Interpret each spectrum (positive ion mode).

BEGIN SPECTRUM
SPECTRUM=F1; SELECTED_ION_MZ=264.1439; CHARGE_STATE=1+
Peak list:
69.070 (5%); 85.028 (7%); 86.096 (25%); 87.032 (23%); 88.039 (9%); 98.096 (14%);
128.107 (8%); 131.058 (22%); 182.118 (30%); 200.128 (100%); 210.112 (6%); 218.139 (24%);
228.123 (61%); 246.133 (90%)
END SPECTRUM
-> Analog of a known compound (CC(C)CC(NC(C=O)C(O)C(O)C(O)CO)C(=O)O); mass difference -30.0106, -CH2O. Formula C11H21NO6, [M+H]+. The link is tentative. RT 121 s. Collision energy 40.
Peak assignments: 246.133 C11H20NO5+ (loss of H2O) | 228.123 C11H18NO4+ (loss of 2 H2O) | 218.139 C10H20NO4+ (loss of CH2O2) | 210.112 C11H16NO3+ (loss of 3 H2O) | 200.128 C10H18NO3+ (loss of CH2O2 + H2O) | 182.118 C10H16NO2+ (loss of CH6O4) | 128.107 C7H14NO+ | 98.096 C6H12N+ | 88.039 C3H6NO2+ | 86.096 C5H12N+ | 85.028 C4H5O2+

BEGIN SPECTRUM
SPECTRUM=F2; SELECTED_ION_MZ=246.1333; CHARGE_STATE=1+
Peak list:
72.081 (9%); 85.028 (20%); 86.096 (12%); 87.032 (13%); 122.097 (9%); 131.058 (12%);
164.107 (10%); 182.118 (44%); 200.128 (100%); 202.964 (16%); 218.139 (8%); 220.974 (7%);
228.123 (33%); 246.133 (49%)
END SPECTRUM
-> The ion is C11H20NO5+. RT 121 s. Collision energy 40.
Peak assignments: 246.133 precursor | 228.123 C11H18NO4+ (loss of H2O) | 218.139 C10H20NO4+ (loss of CO) | 200.128 C10H18NO3+ (loss of CH2O2) | 182.118 C10H16NO2+ (loss of CH2O2 + H2O) | 164.107 C10H14NO+ (loss of CH6O4) | 122.097 C8H12N+ | 86.096 C5H12N+ | 85.028 C4H5O2+ | 72.081 C4H10N+

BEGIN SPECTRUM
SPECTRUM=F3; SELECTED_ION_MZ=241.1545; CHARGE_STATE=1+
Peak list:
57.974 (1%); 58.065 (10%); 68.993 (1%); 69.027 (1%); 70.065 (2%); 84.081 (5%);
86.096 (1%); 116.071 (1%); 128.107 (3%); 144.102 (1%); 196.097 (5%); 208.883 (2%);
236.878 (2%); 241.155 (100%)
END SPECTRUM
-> The ion is C12H21N2O3+. Class: Carboxylic acids and derivatives. RT 121 s. Collision energy 40.
Structure candidates, most likely first: 30% N,N-dimethyl-prolyl-proline, C[N+]1(C)CCCC1C(=O)N1CCCC1C(=O)O as [M]+ | 3% CN(C)CCC=CC(=O)N1CCCC1C(=O)O as [M+H]+ (in silico) | 67% not listed
Peak assignments: 241.155 precursor | 196.097 C10H14NO3+ (loss of C2H7N) | 144.102 C7H14NO2+ (loss of C5H7NO) | 128.107 C7H14NO+ | 116.071 C5H10NO2+ | 86.096 C5H12N+ | 84.081 C5H10N+ | 70.065 C4H8N+ | 58.065 C3H8N+

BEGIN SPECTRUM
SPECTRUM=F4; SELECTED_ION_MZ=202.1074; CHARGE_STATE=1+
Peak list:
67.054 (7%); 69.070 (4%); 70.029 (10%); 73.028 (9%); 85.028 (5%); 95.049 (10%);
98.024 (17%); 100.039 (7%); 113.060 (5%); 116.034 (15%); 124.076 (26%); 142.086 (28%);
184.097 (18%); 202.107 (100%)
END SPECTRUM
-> The ion is C9H16NO4+. Class: Organooxygen compounds. RT 121 s. Collision energy 40.
Peak assignments: 202.107 precursor | 184.097 C9H14NO3+ (loss of H2O) | 142.086 C7H12NO2+ (loss of C2H4O2) | 124.076 C7H10NO+ (loss of C2H6O3) | 116.034 C4H6NO3+ (loss of C5H10O) | 113.060 C6H9O2+ (loss of C3H7NO2) | 100.039 C4H6NO2+ | 98.024 C4H4NO2+ | 95.049 C6H7O+ | 85.028 C4H5O2+ | 73.028 C3H5O2+ | 70.029 C3H4NO+ | 69.070 C5H9+ | 67.054 C5H7+

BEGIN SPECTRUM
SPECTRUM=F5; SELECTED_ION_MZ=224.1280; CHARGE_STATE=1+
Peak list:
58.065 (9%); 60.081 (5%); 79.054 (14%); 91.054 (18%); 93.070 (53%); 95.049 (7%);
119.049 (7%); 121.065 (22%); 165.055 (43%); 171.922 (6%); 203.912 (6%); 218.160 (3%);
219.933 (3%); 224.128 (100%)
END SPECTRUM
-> The ion is C12H18NO3+. RT 122 s. Collision energy 40.
Structure candidates for C12H18NO3 [M]+, most likely first: 10% tyrosine betaine, C[N+](C)(C)C(Cc1ccc(O)cc1)C(=O)O | 5% C[N+](C)(C)CC(OC(=O)O)c1ccccc1 (in silico) | 85% not listed
Peak assignments: 224.128 precursor | 165.055 C9H9O3+ (loss of C3H9N) | 121.065 C8H9O+ | 119.049 C8H7O+ | 95.049 C6H7O+ | 93.070 C7H9+ | 91.054 C7H7+ | 79.054 C6H7+ | 60.081 C3H10N+ | 58.065 C3H8N+

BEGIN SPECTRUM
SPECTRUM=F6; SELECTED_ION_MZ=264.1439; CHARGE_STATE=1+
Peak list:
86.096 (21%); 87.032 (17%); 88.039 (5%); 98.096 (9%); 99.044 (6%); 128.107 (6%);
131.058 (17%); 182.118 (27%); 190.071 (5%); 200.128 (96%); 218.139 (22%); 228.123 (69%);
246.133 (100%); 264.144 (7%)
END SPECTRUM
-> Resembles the [M+H]+ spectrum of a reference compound (CC(C)CC(NC(C=O)C(O)C(O)C(O)CO)C(=O)O, m/z 294.1547); the precursor differs by -CH2O. So [M+H]+ of C11H21NO6. The formula is firmer than the structure. RT 125 s. Collision energy 40.
Peak assignments: 264.144 precursor | 246.133 C11H20NO5+ (loss of H2O) | 228.123 C11H18NO4+ (loss of 2 H2O) | 218.139 C10H20NO4+ (loss of CH2O2) | 200.128 C10H18NO3+ (loss of CH2O2 + H2O) | 190.071 C7H12NO5+ (loss of C4H10O) | 182.118 C10H16NO2+ (loss of CH6O4) | 128.107 C7H14NO+ | 99.044 C5H7O2+ | 98.096 C6H12N+ | 88.039 C3H6NO2+ | 86.096 C5H12N+

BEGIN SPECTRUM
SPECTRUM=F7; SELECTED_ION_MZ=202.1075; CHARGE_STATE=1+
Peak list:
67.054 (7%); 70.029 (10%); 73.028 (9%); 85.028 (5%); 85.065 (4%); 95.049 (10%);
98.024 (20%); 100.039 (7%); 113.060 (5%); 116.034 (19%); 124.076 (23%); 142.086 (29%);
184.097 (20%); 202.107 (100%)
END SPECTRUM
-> The ion is C9H16NO4+. Class: Organooxygen compounds. RT 126 s. Collision energy 40.
Peak assignments: 202.107 precursor | 184.097 C9H14NO3+ (loss of H2O) | 142.086 C7H12NO2+ (loss of C2H4O2) | 124.076 C7H10NO+ (loss of C2H6O3) | 116.034 C4H6NO3+ (loss of C5H10O) | 113.060 C6H9O2+ (loss of C3H7NO2) | 100.039 C4H6NO2+ | 98.024 C4H4NO2+ | 95.049 C6H7O+ | 85.065 C5H9O+ | 85.028 C4H5O2+ | 73.028 C3H5O2+ | 70.029 C3H4NO+ | 67.054 C5H7+

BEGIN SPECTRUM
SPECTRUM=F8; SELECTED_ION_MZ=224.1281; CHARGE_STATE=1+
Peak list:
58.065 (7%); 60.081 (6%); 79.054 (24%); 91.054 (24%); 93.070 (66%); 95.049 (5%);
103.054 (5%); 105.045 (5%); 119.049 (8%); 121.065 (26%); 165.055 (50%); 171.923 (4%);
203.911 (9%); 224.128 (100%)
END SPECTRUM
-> The ion is C12H18NO3+. RT 126 s. Collision energy 40.
Structure candidates for C12H18NO3 [M]+, most likely first: 10% tyrosine betaine, C[N+](C)(C)C(Cc1ccc(O)cc1)C(=O)O | 5% C[N+](C)(C)CC(OC(=O)O)c1ccccc1 (in silico) | 85% not listed
Peak assignments: 224.128 precursor | 165.055 C9H9O3+ (loss of C3H9N) | 121.065 C8H9O+ | 119.049 C8H7O+ | 103.054 C8H7+ | 95.049 C6H7O+ | 93.070 C7H9+ | 91.054 C7H7+ | 79.054 C6H7+ | 60.081 C3H10N+ | 58.065 C3H8N+

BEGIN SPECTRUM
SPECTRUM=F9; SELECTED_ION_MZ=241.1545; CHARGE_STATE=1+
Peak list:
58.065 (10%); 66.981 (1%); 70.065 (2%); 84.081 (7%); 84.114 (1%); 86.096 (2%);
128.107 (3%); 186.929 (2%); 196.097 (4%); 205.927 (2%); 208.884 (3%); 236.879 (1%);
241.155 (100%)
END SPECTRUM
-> The ion is C12H21N2O3+. Class: Carboxylic acids and derivatives. RT 127 s. Collision energy 40.
Structure candidates, most likely first: 30% N,N-dimethyl-prolyl-proline, C[N+]1(C)CCCC1C(=O)N1CCCC1C(=O)O as [M]+ | 3% CN(C)CCC=CC(=O)N1CCCC1C(=O)O as [M+H]+ (in silico) | 67% not listed
Peak assignments: 241.155 precursor | 196.097 C10H14NO3+ (loss of C2H7N) | 128.107 C7H14NO+ | 86.096 C5H12N+ | 84.081 C5H10N+ | 70.065 C4H8N+ | 58.065 C3H8N+

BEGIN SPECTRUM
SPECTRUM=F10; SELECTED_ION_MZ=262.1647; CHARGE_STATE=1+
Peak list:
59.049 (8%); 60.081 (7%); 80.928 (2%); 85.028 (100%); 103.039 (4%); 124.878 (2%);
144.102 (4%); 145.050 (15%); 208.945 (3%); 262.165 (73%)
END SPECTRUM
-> CAR 5:0;O, C12H23NO5, [M+H]+; acylcarnitine by its class-specific fragments. Only the carbons, unsaturation and extra oxygens of the chain are known. RT 128 s. Collision energy 40.
Peak assignments: 262.165 precursor | 145.050 C6H9O4+ | 85.028 C4H5O2+ | 60.081 C3H10N+ | 59.049 C3H7O+

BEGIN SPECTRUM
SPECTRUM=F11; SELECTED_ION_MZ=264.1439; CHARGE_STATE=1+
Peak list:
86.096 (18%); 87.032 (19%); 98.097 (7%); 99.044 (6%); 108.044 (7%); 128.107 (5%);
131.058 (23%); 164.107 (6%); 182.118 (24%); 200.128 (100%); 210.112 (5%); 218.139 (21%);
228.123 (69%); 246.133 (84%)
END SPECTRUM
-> Level 3: related to the [M+H]+ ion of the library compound, CC(C)CC(NC(C=O)C(O)C(O)C(O)CO)C(=O)O, with -CH2O (-30.0106 Da). Formula C11H21NO6, [M+H]+. The scaffold is a hypothesis. RT 128 s. Collision energy 40.
Peak assignments: 246.133 C11H20NO5+ (loss of H2O) | 228.123 C11H18NO4+ (loss of 2 H2O) | 218.139 C10H20NO4+ (loss of CH2O2) | 210.112 C11H16NO3+ (loss of 3 H2O) | 200.128 C10H18NO3+ (loss of CH2O2 + H2O) | 182.118 C10H16NO2+ (loss of CH6O4) | 164.107 C10H14NO+ | 128.107 C7H14NO+ | 99.044 C5H7O2+ | 98.097 C6H12N+ | 86.096 C5H12N+

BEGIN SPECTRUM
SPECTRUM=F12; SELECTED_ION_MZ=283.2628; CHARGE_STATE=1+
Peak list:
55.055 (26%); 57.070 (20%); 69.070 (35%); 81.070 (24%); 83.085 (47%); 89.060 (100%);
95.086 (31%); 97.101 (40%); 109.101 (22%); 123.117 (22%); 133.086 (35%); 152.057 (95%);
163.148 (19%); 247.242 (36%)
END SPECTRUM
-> The ion is C18H35O2+. RT 129 s. Collision energy 40.
Peak assignments: 247.242 C18H31+ (loss of 2 H2O) | 123.117 C9H15+ | 109.101 C8H13+ | 97.101 C7H13+ | 95.086 C7H11+ | 83.085 C6H11+ | 81.070 C6H9+ | 69.070 C5H9+ | 57.070 C4H9+ | 55.055 C4H7+

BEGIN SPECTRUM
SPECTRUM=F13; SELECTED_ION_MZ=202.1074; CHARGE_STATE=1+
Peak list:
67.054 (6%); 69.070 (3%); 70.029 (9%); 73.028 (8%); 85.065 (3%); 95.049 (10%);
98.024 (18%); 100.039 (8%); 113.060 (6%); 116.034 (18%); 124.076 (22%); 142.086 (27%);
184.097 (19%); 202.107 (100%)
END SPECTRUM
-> The ion is C9H16NO4+. Class: Organooxygen compounds. RT 129 s. Collision energy 40.
Peak assignments: 202.107 precursor | 184.097 C9H14NO3+ (loss of H2O) | 142.086 C7H12NO2+ (loss of C2H4O2) | 124.076 C7H10NO+ (loss of C2H6O3) | 116.034 C4H6NO3+ (loss of C5H10O) | 113.060 C6H9O2+ (loss of C3H7NO2) | 100.039 C4H6NO2+ | 98.024 C4H4NO2+ | 95.049 C6H7O+ | 85.065 C5H9O+ | 73.028 C3H5O2+ | 70.029 C3H4NO+ | 69.070 C5H9+ | 67.054 C5H7+

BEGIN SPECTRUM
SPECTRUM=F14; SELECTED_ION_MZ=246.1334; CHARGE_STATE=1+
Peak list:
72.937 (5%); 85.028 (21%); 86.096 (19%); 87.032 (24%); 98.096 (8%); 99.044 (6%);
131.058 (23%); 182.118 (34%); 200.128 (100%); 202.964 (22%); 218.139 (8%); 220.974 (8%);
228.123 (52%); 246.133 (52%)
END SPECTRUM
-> The ion is C11H20NO5+. Class: Carboxylic acids and derivatives. RT 129 s. Collision energy 40.
Peak assignments: 246.133 precursor | 228.123 C11H18NO4+ (loss of H2O) | 218.139 C10H20NO4+ (loss of CO) | 200.128 C10H18NO3+ (loss of CH2O2) | 182.118 C10H16NO2+ (loss of CH2O2 + H2O) | 99.044 C5H7O2+ | 98.096 C6H12N+ | 86.096 C5H12N+ | 85.028 C4H5O2+

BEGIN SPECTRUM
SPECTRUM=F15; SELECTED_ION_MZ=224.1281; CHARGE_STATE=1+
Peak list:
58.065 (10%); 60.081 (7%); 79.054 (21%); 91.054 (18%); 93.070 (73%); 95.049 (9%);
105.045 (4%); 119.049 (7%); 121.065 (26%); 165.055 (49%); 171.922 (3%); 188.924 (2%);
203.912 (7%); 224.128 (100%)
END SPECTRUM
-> The ion is C12H18NO3+. RT 130 s. Collision energy 40.
Structure candidates for C12H18NO3 [M]+, most likely first: 10% tyrosine betaine, C[N+](C)(C)C(Cc1ccc(O)cc1)C(=O)O | 5% C[N+](C)(C)CC(OC(=O)O)c1ccccc1 (in silico) | 85% not listed
Peak assignments: 224.128 precursor | 165.055 C9H9O3+ (loss of C3H9N) | 121.065 C8H9O+ | 119.049 C8H7O+ | 95.049 C6H7O+ | 93.070 C7H9+ | 91.054 C7H7+ | 79.054 C6H7+ | 60.081 C3H10N+ | 58.065 C3H8N+

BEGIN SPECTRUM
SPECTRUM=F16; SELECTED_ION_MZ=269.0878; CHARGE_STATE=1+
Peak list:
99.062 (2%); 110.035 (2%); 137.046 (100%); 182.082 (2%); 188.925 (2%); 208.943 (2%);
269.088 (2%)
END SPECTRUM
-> Ion C10H13N4O5+, likely [M+H]+ of C10H12N4O5; structure open. RT 131 s. Collision energy 40.
Structure candidates for C10H12N4O5 [M+H]+, most likely first: 30% Inosine, O=c1nc[nH]c2c1ncn2C1OC(CO)C(O)C1O | 22% Allopurinol riboside, OCC1OC(n2ncc3c(O)ncnc32)C(O)C1O | 48% not listed
Peak assignments: 269.088 precursor | 137.046 C5H5N4O+

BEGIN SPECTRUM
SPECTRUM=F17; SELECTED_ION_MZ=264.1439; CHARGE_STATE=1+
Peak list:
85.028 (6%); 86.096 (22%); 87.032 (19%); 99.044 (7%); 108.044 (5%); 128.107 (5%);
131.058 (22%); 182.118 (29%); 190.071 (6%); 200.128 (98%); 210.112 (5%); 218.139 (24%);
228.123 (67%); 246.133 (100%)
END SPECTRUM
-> Level 3: related to the [M+H]+ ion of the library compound, CC(C)CC(NC(C=O)C(O)C(O)C(O)CO)C(=O)O, with -CH2O (-30.0106 Da). Formula C11H21NO6, [M+H]+. The formula is firmer than the structure. RT 132 s. Collision energy 40.
Peak assignments: 246.133 C11H20NO5+ (loss of H2O) | 228.123 C11H18NO4+ (loss of 2 H2O) | 218.139 C10H20NO4+ (loss of CH2O2) | 210.112 C11H16NO3+ (loss of 3 H2O) | 200.128 C10H18NO3+ (loss of CH2O2 + H2O) | 190.071 C7H12NO5+ (loss of C4H10O) | 182.118 C10H16NO2+ (loss of CH6O4) | 128.107 C7H14NO+ | 99.044 C5H7O2+ | 86.096 C5H12N+ | 85.028 C4H5O2+

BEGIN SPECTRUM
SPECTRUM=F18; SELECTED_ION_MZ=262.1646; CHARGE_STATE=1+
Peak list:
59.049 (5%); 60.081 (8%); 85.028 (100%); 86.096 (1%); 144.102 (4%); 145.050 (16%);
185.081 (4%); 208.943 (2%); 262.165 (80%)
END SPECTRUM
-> Level 3: CAR 5:0;O | C12H23NO5 | [M+H]+. The places of the oxygens and of any double bond are not determined. RT 133 s. Collision energy 40.
Peak assignments: 262.165 precursor | 145.050 C6H9O4+ | 144.102 C7H14NO2+ | 85.028 C4H5O2+ | 60.081 C3H10N+ | 59.049 C3H7O+

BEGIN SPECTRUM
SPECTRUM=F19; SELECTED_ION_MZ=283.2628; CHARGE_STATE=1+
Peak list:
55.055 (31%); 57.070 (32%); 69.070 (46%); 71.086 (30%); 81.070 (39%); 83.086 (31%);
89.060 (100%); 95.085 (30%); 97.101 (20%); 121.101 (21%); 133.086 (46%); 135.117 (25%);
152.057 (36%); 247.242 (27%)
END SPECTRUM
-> The ion is C18H35O2+. RT 133 s. Collision energy 40.
Peak assignments: 247.242 C18H31+ (loss of 2 H2O) | 135.117 C10H15+ | 121.101 C9H13+ | 97.101 C7H13+ | 95.085 C7H11+ | 83.086 C6H11+ | 81.070 C6H9+ | 71.086 C5H11+ | 69.070 C5H9+ | 57.070 C4H9+ | 55.055 C4H7+

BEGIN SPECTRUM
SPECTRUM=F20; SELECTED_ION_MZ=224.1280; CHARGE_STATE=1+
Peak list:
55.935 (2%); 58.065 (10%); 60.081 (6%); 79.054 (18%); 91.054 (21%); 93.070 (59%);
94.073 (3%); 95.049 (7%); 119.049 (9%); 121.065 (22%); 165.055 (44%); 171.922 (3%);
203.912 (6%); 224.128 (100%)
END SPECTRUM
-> The ion is C12H18NO3+. RT 134 s. Collision energy 40.
Structure candidates for C12H18NO3 [M]+, most likely first: 10% tyrosine betaine, C[N+](C)(C)C(Cc1ccc(O)cc1)C(=O)O | 5% C[N+](C)(C)CC(OC(=O)O)c1ccccc1 (in silico) | 85% not listed
Peak assignments: 224.128 precursor | 165.055 C9H9O3+ (loss of C3H9N) | 121.065 C8H9O+ | 119.049 C8H7O+ | 95.049 C6H7O+ | 93.070 C7H9+ | 91.054 C7H7+ | 79.054 C6H7+ | 60.081 C3H10N+ | 58.065 C3H8N+

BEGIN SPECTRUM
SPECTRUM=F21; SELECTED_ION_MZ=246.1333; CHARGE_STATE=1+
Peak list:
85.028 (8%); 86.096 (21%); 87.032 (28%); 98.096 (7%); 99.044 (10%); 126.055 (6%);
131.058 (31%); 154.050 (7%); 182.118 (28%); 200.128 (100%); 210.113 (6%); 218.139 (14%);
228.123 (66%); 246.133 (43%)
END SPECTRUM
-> The ion is C11H20NO5+. Class: Carboxylic acids and derivatives. RT 134 s. Collision energy 40.
Peak assignments: 246.133 precursor | 228.123 C11H18NO4+ (loss of H2O) | 218.139 C10H20NO4+ (loss of CO) | 210.113 C11H16NO3+ (loss of 2 H2O) | 200.128 C10H18NO3+ (loss of CH2O2) | 182.118 C10H16NO2+ (loss of CH2O2 + H2O) | 126.055 C6H8NO2+ | 99.044 C5H7O2+ | 98.096 C6H12N+ | 86.096 C5H12N+ | 85.028 C4H5O2+

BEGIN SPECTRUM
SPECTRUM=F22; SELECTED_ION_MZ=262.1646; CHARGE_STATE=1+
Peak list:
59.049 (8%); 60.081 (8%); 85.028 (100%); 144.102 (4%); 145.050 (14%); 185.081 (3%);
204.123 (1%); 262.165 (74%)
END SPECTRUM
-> Fragments are those of a acylcarnitine. Mass fits CAR 5:0;O, C12H23NO5, as [M+H]+. RT 137 s. Collision energy 40.
Peak assignments: 262.165 precursor | 145.050 C6H9O4+ | 85.028 C4H5O2+ | 60.081 C3H10N+ | 59.049 C3H7O+

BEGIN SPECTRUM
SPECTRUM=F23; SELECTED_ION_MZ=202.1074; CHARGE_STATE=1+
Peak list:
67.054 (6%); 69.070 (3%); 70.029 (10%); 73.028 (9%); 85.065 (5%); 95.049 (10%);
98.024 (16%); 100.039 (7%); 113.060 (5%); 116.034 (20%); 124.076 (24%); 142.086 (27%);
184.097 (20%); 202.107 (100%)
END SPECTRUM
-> The ion is C9H16NO4+. RT 138 s. Collision energy 40.
Peak assignments: 202.107 precursor | 184.097 C9H14NO3+ (loss of H2O) | 142.086 C7H12NO2+ (loss of C2H4O2) | 124.076 C7H10NO+ (loss of C2H6O3) | 116.034 C4H6NO3+ (loss of C5H10O) | 113.060 C6H9O2+ (loss of C3H7NO2) | 100.039 C4H6NO2+ | 98.024 C4H4NO2+ | 95.049 C6H7O+ | 85.065 C5H9O+ | 73.028 C3H5O2+ | 70.029 C3H4NO+ | 69.070 C5H9+ | 67.054 C5H7+

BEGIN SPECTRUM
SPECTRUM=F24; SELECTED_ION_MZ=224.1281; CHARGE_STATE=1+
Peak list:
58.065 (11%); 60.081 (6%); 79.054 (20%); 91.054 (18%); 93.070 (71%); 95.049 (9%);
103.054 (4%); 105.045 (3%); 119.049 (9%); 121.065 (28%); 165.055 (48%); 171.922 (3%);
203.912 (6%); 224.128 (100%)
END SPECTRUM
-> The ion is C12H18NO3+. RT 138 s. Collision energy 40.
Structure candidates for C12H18NO3 [M]+, most likely first: 10% tyrosine betaine, C[N+](C)(C)C(Cc1ccc(O)cc1)C(=O)O | 5% C[N+](C)(C)CC(OC(=O)O)c1ccccc1 (in silico) | 85% not listed
Peak assignments: 224.128 precursor | 165.055 C9H9O3+ (loss of C3H9N) | 121.065 C8H9O+ | 119.049 C8H7O+ | 103.054 C8H7+ | 95.049 C6H7O+ | 93.070 C7H9+ | 91.054 C7H7+ | 79.054 C6H7+ | 60.081 C3H10N+ | 58.065 C3H8N+

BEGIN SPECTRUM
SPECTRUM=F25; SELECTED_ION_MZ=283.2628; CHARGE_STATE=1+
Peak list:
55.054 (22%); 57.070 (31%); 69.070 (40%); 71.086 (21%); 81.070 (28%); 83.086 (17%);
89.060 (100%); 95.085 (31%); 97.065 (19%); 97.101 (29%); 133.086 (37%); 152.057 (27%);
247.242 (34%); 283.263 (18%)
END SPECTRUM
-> The ion is C18H35O2+. RT 138 s. Collision energy 40.
Peak assignments: 283.263 precursor | 247.242 C18H31+ (loss of 2 H2O) | 97.101 C7H13+ | 97.065 C6H9O+ | 95.085 C7H11+ | 83.086 C6H11+ | 81.070 C6H9+ | 71.086 C5H11+ | 69.070 C5H9+ | 57.070 C4H9+ | 55.054 C4H7+

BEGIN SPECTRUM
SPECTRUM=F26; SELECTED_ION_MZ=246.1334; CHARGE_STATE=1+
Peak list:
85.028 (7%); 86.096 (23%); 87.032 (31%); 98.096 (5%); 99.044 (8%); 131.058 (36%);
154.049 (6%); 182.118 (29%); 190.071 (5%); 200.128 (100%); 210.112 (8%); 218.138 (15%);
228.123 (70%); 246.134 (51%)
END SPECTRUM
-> The ion is C11H20NO5+. RT 139 s. Collision energy 40.
Peak assignments: 246.134 precursor | 228.123 C11H18NO4+ (loss of H2O) | 218.138 C10H20NO4+ (loss of CO) | 210.112 C11H16NO3+ (loss of 2 H2O) | 200.128 C10H18NO3+ (loss of CH2O2) | 190.071 C7H12NO5+ (loss of C4H8) | 182.118 C10H16NO2+ (loss of CH2O2 + H2O) | 99.044 C5H7O2+ | 98.096 C6H12N+ | 86.096 C5H12N+ | 85.028 C4H5O2+

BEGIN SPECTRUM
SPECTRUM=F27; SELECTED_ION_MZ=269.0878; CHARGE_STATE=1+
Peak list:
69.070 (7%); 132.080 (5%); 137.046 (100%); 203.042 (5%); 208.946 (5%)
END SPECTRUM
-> The ion is C10H13N4O5+. RT 139 s. Collision energy 40.
Structure candidates for C10H12N4O5 [M+H]+, most likely first: 32% Inosine, O=c1nc[nH]c2c1ncn2C1OC(CO)C(O)C1O | 8% Allopurinol riboside, OCC1OC(n2ncc3c(O)ncnc32)C(O)C1O | 60% not listed
Peak assignments: 203.042 C5H7N4O5+ (loss of C5H6) | 137.046 C5H5N4O+ | 132.080 C9H10N+ | 69.070 C5H9+

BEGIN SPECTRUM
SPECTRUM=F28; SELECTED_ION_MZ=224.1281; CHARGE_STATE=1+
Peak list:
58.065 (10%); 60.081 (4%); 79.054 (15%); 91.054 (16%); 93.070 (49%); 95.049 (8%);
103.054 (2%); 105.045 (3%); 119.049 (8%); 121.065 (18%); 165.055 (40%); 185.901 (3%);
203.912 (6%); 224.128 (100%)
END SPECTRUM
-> The ion is C12H18NO3+. RT 142 s. Collision energy 40.
Structure candidates for C12H18NO3 [M]+, most likely first: 10% tyrosine betaine, C[N+](C)(C)C(Cc1ccc(O)cc1)C(=O)O | 5% C[N+](C)(C)CC(OC(=O)O)c1ccccc1 (in silico) | 85% not listed
Peak assignments: 224.128 precursor | 165.055 C9H9O3+ (loss of C3H9N) | 121.065 C8H9O+ | 119.049 C8H7O+ | 103.054 C8H7+ | 95.049 C6H7O+ | 93.070 C7H9+ | 91.054 C7H7+ | 79.054 C6H7+ | 60.081 C3H10N+ | 58.065 C3H8N+

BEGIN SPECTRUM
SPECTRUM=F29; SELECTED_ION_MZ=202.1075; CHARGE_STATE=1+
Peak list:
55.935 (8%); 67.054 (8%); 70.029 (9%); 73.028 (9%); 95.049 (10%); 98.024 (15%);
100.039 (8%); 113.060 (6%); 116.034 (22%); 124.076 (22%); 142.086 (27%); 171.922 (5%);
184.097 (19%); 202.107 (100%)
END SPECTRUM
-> The ion is C9H16NO4+. Class: Organooxygen compounds. RT 142 s. Collision energy 40.
Peak assignments: 202.107 precursor | 184.097 C9H14NO3+ (loss of H2O) | 142.086 C7H12NO2+ (loss of C2H4O2) | 124.076 C7H10NO+ (loss of C2H6O3) | 116.034 C4H6NO3+ (loss of C5H10O) | 113.060 C6H9O2+ (loss of C3H7NO2) | 100.039 C4H6NO2+ | 98.024 C4H4NO2+ | 95.049 C6H7O+ | 73.028 C3H5O2+ | 70.029 C3H4NO+ | 67.054 C5H7+

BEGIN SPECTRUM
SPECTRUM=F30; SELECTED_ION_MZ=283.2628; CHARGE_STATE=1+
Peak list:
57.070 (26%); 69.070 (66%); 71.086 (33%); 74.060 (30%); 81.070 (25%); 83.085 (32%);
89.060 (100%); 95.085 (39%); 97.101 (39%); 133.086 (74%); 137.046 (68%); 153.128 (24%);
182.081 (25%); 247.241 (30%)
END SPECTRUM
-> The ion is C18H35O2+. RT 143 s. Collision energy 40.
Peak assignments: 247.241 C18H31+ (loss of 2 H2O) | 153.128 C10H17O+ | 97.101 C7H13+ | 95.085 C7H11+ | 83.085 C6H11+ | 81.070 C6H9+ | 71.086 C5H11+ | 69.070 C5H9+ | 57.070 C4H9+

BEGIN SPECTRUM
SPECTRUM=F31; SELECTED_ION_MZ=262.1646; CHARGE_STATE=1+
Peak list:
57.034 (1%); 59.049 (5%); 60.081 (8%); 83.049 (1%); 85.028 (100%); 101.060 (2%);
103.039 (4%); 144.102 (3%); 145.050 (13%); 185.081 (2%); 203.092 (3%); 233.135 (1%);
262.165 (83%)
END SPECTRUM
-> CAR 5:0;O, C12H23NO5, [M+H]+; acylcarnitine by its class-specific fragments. RT 144 s. Collision energy 40.
Peak assignments: 262.165 precursor | 145.050 C6H9O4+ | 85.028 C4H5O2+ | 60.081 C3H10N+ | 59.049 C3H7O+

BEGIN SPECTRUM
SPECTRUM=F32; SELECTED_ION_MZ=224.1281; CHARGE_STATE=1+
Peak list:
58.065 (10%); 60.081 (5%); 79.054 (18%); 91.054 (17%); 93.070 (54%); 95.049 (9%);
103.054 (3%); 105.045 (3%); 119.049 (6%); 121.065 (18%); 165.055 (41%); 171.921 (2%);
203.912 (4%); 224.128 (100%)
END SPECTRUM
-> The ion is C12H18NO3+. RT 146 s. Collision energy 40.
Structure candidates for C12H18NO3 [M]+, most likely first: 10% tyrosine betaine, C[N+](C)(C)C(Cc1ccc(O)cc1)C(=O)O | 5% C[N+](C)(C)CC(OC(=O)O)c1ccccc1 (in silico) | 85% not listed
Peak assignments: 224.128 precursor | 165.055 C9H9O3+ (loss of C3H9N) | 121.065 C8H9O+ | 119.049 C8H7O+ | 103.054 C8H7+ | 95.049 C6H7O+ | 93.070 C7H9+ | 91.054 C7H7+ | 79.054 C6H7+ | 60.081 C3H10N+ | 58.065 C3H8N+

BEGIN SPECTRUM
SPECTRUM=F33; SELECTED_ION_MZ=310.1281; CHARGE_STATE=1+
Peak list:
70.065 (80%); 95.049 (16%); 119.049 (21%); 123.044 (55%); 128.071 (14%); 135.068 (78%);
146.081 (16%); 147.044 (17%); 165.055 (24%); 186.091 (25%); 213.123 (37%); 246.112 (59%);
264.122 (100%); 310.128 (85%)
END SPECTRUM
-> Ion C15H20NO6+, likely [M+H]+ of C15H19NO6; structure open. Class: Carboxylic acids and derivatives. RT 147 s. Collision energy 40.
Peak assignments: 310.128 precursor | 264.122 C14H18NO4+ (loss of CH2O2) | 246.112 C14H16NO3+ (loss of CH2O2 + H2O) | 186.091 C12H12NO+ | 165.055 C9H9O3+ | 147.044 C9H7O2+ | 146.081 C6H12NO3+ | 135.068 C8H9NO+• | 128.071 C6H10NO2+ | 123.044 C7H7O2+ | 119.049 C8H7O+ | 95.049 C6H7O+ | 70.065 C4H8N+

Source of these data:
Sample origin: Homo sapiens
Mass spectrometer: Thermo Q Exactive HF-X Orbitrap
Sample: method: reversed phase C18, positive mode; material: monocytes (cultured cells); treatment: beta-glucan; sample source: Cultured cells; chromatography: Reversed phase; ACQUITY UPLC BEH C18 (100 x 2.1mm,1.7um)
Title: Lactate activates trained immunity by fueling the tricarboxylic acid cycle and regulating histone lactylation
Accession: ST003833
